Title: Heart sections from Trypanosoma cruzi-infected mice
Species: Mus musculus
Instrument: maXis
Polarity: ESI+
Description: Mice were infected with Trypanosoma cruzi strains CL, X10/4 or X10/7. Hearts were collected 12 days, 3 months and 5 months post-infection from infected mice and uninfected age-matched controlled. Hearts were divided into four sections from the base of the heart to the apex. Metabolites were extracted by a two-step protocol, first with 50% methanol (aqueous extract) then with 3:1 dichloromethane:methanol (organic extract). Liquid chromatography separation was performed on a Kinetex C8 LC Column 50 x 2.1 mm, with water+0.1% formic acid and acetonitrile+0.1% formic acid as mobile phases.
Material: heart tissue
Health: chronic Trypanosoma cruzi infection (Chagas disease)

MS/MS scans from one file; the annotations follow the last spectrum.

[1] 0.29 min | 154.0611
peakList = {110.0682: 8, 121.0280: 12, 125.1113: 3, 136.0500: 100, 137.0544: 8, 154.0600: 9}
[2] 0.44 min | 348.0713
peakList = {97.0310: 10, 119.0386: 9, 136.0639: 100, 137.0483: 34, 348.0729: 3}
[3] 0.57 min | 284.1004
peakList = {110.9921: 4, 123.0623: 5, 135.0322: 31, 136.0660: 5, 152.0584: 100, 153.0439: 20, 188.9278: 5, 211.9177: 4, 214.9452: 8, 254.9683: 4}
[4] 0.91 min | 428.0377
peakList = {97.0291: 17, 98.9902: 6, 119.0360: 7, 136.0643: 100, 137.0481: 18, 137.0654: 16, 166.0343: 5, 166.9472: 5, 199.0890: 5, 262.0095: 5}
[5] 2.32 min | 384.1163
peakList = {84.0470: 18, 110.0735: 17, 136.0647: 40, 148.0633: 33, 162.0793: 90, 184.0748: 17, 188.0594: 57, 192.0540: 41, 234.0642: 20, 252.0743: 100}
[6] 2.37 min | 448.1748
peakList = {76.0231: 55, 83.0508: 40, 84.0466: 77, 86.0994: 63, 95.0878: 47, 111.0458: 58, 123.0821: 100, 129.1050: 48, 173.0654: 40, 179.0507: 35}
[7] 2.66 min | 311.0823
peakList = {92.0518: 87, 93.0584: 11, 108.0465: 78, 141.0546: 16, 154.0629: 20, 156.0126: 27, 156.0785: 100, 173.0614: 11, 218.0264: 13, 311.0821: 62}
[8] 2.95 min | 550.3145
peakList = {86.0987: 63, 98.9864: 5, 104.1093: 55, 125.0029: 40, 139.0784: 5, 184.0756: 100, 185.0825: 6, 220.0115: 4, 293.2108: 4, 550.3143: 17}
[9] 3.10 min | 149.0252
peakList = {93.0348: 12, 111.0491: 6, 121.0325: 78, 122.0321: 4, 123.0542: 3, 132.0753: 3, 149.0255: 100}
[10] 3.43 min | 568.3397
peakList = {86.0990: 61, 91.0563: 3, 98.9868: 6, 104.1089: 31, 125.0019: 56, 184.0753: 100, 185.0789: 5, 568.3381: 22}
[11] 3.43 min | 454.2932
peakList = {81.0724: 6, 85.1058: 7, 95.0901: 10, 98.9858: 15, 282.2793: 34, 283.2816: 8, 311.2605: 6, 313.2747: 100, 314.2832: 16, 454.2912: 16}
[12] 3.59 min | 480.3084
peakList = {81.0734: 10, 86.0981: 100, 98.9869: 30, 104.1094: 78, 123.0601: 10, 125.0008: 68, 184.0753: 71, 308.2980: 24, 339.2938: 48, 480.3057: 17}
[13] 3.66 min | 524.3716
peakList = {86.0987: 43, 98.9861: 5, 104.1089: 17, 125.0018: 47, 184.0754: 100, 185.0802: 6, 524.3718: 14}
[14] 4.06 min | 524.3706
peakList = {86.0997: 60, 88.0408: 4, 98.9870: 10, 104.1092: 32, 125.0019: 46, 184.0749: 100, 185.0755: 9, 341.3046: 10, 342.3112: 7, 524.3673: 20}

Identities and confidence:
1 (154.0611): C6H8N3O2+; most likely C6H7N3O2 as [M+H]+. No structure assigned.
Peak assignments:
  m/z 154.0600 C6H8N3O2+ (precursor)
  m/z 136.0500 C6H6N3O+ (H2O lost)
2 (348.0713): Putatively adenosine 5'-monophosphate (C10H14N5O7P, [M+H]+): O(CC1OC(n2cnc3c(N)ncnc32)C(O)C1O)P(=O)(O)O. Belongs to Nucleosides, nucleotides, and analogues > Purine nucleotides.
3 (284.1004): C10H14N5O5+; most likely C10H13N5O5 as [M+H]+. No structure assigned. Class: Purine nucleosides. Estimated probability 0.94.
Candidates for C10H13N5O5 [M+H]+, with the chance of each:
  Guanosine, Nc1nc2c(ncn2C2OC(CO)C(O)C2O)c(=O)[nH]1: 41%
  not listed: 59%
4 (428.0377): Adenosine 3',5'-diphosphate, Nc1ncnc2c1ncn2C1OC(COP(=O)(O)O)C(OP(=O)(O)O)C1O or a close isomer (C10H15N5O10P2, [M+H]+). Class: Purine nucleotides.
Candidates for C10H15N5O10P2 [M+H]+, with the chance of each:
  Adenosine 3',5'-diphosphate, Nc1ncnc2c1ncn2C1OC(COP(=O)(O)O)C(OP(=O)(O)O)C1O: 48%
  adenosine-2'-5'-diphosphate, Nc1ncnc2c1ncn2C1OC(COP(=O)(O)O)C(O)C1OP(=O)(O)O: 24%
  Adenosine 5'-diphosphate, Nc1ncnc2c1ncn2C1OC(COP(=O)(O)OP(=O)(O)O)C(O)C1O: 11%
  Nc1ncnc2c1ncn2C1OC(COP(=O)(O)O)C(O)(P(=O)(O)O)C1O: 3%
  not listed: 14%
Peak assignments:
  m/z 166.0343 C4H8NO6+
  m/z 97.0291 C5H5O2+
5 (384.1163): C14H17N5O8, [M+H]+: S-N6-succinyladenosine or an isomer (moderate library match). O=C(O)CC(Nc1ncnc2c1ncn2C1OC(CO)C(O)C1O)C(=O)O. Belongs to Nucleosides, nucleotides, and analogues > Purine nucleosides.
6 (448.1748): The ion is C18H30N3O8S+. Class: Carboxylic acids and derivatives.
Peak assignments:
  m/z 179.0507 C13H7O+
  m/z 123.0821 C8H11O+
  m/z 111.0458 C6H7O2+
  m/z 83.0508 C5H7O+
  m/z 76.0231 C2H6NS+
7 (311.0823): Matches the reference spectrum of Sulfadimethoxine. Formula C12H14N4O4S, ion [M+H]+, structure c1cc(N)ccc1S(=O)(=O)Nc1cc(OC)nc(OC)n1. (Benzenoids / Benzene and substituted derivatives).
Peak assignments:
  m/z 311.0821 C12H15N4O4S+ (precursor)
  m/z 218.0264 C11H8NO2S+ (CH7N3O2 lost)
  m/z 156.0126 C6H6NO2S+ from *S(=O)(=O)c1ccc(N)cc1
  m/z 141.0546 C7H9O3+
  m/z 92.0518 C3H10NS+
8 (550.3145): The ion is C26H49NO9P+. Class: Glycerophospholipids.
Peak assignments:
  m/z 550.3143 C26H49NO9P+ (precursor)
  m/z 293.2108 C18H29O3+
  m/z 185.0825 C9H13O4+
  m/z 184.0756 C12H10NO+
9 (149.0252): Not annotated.
10 (568.3397): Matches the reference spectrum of LPC 22:6: C30H50NO7P, ion [M+H]+. (lysophosphatidylcholine)
11 (454.2932): lysophosphatidylethanolamine; LPE 16:0; C21H44NO7P; [M+H]+. Branching and the place of the chain on the backbone are not determined.
Peak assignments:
  m/z 454.2912 C21H45NO7P+ (precursor)
  m/z 313.2747 C19H37O3+
  m/z 311.2605 C19H35O3+
  m/z 282.2793 C18H36NO+
  m/z 98.9858 H4O4P+
12 (480.3084): The ion is C23H47NO7P+. Class: Glycerophospholipids. Estimated probability 1.00.
Peak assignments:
  m/z 480.3057 C23H47NO7P+ (precursor)
  m/z 308.2980 C20H38NO+
  m/z 125.0008 C2H6O4P+
  m/z 86.0981 C5H12N+
13 (524.3716): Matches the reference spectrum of LPC 18:0: C26H54NO7P, ion [M+H]+. The isomer LPC 18:0 or its isomer PC O-18:0 fits about as well. (lysophosphatidylcholine)
14 (524.3706): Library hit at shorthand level: LPC 18:0 | C26H54NO7P | [M+H]+. Could also be LPC 18:0 or its isomer PC O-18:0. Belongs to lysophosphatidylcholine.
Peak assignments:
  m/z 524.3673 C26H55NO7P+ (precursor)
  m/z 341.3046 C21H41O3+
  m/z 88.0408 C3H6NO2+
